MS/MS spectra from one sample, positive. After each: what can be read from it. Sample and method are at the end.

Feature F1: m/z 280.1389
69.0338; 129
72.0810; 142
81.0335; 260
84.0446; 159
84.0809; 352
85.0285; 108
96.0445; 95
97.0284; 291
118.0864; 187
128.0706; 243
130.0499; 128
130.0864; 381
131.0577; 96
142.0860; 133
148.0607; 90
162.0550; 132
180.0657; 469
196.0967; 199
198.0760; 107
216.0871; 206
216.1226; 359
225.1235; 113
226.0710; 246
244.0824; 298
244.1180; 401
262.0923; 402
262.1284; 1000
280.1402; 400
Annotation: Ion C11H22NO7+, likely [M+H]+ of C11H21NO7; structure open. Confidence 0.96. Elutes at 0.3 min.
Fragment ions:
  m/z 280.1402 C11H22NO7+ precursor
  m/z 262.1284 C11H20NO6+
  m/z 244.1180 C11H18NO5+
  m/z 216.1226 C10H18NO4+
  m/z 216.0871 C9H14NO5+
  m/z 198.0760 C9H12NO4+
  m/z 196.0967 C10H14NO3+
  m/z 180.0657 C9H10NO3+
  m/z 162.0550 C9H8NO2+
  m/z 148.0607 C5H10NO4+
  m/z 142.0860 C7H12NO2+
  m/z 130.0864 C6H12NO2+
  m/z 130.0499 C5H8NO3+
  m/z 128.0706 C6H10NO2+
  m/z 118.0864 C5H12NO2+
  m/z 97.0284 C5H5O2+
  m/z 96.0445 C5H6NO+
  m/z 85.0285 C4H5O2+
  m/z 84.0809 C5H10N+
  m/z 84.0446 C4H6NO+
  m/z 81.0335 C5H5O+
  m/z 72.0810 C4H10N+
  m/z 69.0338 C4H5O+

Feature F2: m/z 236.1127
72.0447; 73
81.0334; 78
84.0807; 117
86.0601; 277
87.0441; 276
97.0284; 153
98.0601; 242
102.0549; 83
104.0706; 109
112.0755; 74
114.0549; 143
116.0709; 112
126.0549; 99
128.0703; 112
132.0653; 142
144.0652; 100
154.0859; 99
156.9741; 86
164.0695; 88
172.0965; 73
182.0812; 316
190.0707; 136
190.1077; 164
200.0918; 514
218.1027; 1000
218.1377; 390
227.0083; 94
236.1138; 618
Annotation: Ion C9H18NO6+, likely [M+H]+ of C9H17NO6; structure open. Confidence 0.93. Elutes at 0.3 min.
Fragment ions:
  m/z 236.1138 C9H18NO6+ precursor
  m/z 218.1027 C9H16NO5+
  m/z 200.0918 C9H14NO4+
  m/z 190.1077 C8H16NO4+
  m/z 190.0707 C7H12NO5+
  m/z 182.0812 C9H12NO3+
  m/z 172.0965 C8H14NO3+
  m/z 154.0859 C8H12NO2+
  m/z 144.0652 C6H10NO3+
  m/z 132.0653 C5H10NO3+
  m/z 128.0703 C6H10NO2+
  m/z 126.0549 C6H8NO2+
  m/z 116.0709 C5H10NO2+
  m/z 114.0549 C5H8NO2+
  m/z 112.0755 C6H10NO+
  m/z 104.0706 C4H10NO2+
  m/z 102.0549 C4H8NO2+
  m/z 98.0601 C5H8NO+
  m/z 97.0284 C5H5O2+
  m/z 87.0441 C4H7O2+
  m/z 86.0601 C4H8NO+
  m/z 84.0807 C5H10N+
  m/z 81.0334 C5H5O+
  m/z 72.0447 C3H6NO+

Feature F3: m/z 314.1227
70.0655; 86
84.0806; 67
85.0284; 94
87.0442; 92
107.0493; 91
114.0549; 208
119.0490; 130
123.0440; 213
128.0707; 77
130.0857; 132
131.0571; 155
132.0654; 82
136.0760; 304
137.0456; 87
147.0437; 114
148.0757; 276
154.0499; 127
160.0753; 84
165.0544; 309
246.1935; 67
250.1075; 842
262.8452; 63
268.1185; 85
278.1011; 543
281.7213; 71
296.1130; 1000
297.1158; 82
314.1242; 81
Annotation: Ion C14H20NO7+, likely [M+H]+ of C14H19NO7; structure open. Confidence 0.96. Elutes at 0.4 min.
Possible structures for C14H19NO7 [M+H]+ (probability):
  O=C(O)C(Cc1ccc(O)cc1)NCC1(O)OCC(O)C1O (in silico), p=13%
  O=C(O)C(Cc1ccc(O)cc1)NCC(=O)C(O)C(O)CO (in silico), p=6%
  not listed, p=81%
Fragment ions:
  m/z 314.1242 C14H20NO7+ precursor
  m/z 296.1130 C14H18NO6+
  m/z 268.1185 C13H18NO5+
  m/z 250.1075 C13H16NO4+
  m/z 165.0544 C9H9O3+
  m/z 160.0753 C10H10NO+
  m/z 154.0499 C7H8NO3+
  m/z 148.0757 C9H10NO+
  m/z 147.0437 C9H7O2+
  m/z 136.0760 C8H10NO+
  m/z 132.0654 C5H10NO3+
  m/z 130.0857 C6H12NO2+
  m/z 128.0707 C6H10NO2+
  m/z 123.0440 C7H7O2+
  m/z 119.0490 C8H7O+
  m/z 114.0549 C5H8NO2+
  m/z 107.0493 C7H7O+
  m/z 87.0442 C4H7O2+
  m/z 85.0284 C4H5O2+
  m/z 84.0806 C5H10N+
  m/z 70.0655 C4H8N+

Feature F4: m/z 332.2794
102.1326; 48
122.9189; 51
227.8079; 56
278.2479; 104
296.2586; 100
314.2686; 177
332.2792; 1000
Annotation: Ion C18H38NO4+, likely [M+H]+ of C18H37NO4; structure open. Confidence 0.95. Elutes at 3.3 min.
Fragment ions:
  m/z 332.2792 C18H38NO4+ precursor
  m/z 314.2686 C18H36NO3+
  m/z 296.2586 C18H34NO2+
  m/z 278.2479 C18H32NO+

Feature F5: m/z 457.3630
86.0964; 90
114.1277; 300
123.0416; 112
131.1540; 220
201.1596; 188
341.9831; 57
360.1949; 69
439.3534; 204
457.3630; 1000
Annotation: Level 4: C25H48N2O5 | [M+H]+. Elutes at 4.3 min.
Fragment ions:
  m/z 457.3630 C25H49N2O5+ precursor
  m/z 439.3534 C25H47N2O4+
  m/z 201.1596 C10H21N2O2+
  m/z 131.1540 C7H19N2+
  m/z 114.1277 C7H16N+
  m/z 86.0964 C5H12N+

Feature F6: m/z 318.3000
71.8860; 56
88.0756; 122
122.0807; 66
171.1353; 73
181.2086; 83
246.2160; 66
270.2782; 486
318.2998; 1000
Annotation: Composition C18H40NO3+; not identified further. Confidence 0.99. Elutes at 5.8 min.
Possible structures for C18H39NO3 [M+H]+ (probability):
  N,N-bis(2-hydroxyethyl)tetradecan-1-amine oxide, CCCCCCCCCCCCCC[N+]([O-])(CCO)CCO, p=27%
  not listed, p=73%
Fragment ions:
  m/z 318.2998 C18H40NO3+ precursor
  m/z 270.2782 C17H36NO+
  m/z 122.0807 C4H12NO3+
  m/z 88.0756 C4H10NO+

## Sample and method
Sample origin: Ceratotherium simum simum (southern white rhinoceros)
MS platform: Q Exactive
Study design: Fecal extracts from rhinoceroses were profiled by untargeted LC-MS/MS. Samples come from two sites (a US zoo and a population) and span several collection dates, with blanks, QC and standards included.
Sample metadata: setting: zoo; method: C18 reverse phase, positive ESI, Q Exactive; health: healthy; extract: methanol-water (1:1); material: feces; sex: female; latitude and longitude as deposited: 32.88 N, 117.23 W
Title: SD Zoo - Rhino fecal samples 2019
Keywords: Rhino, fecal
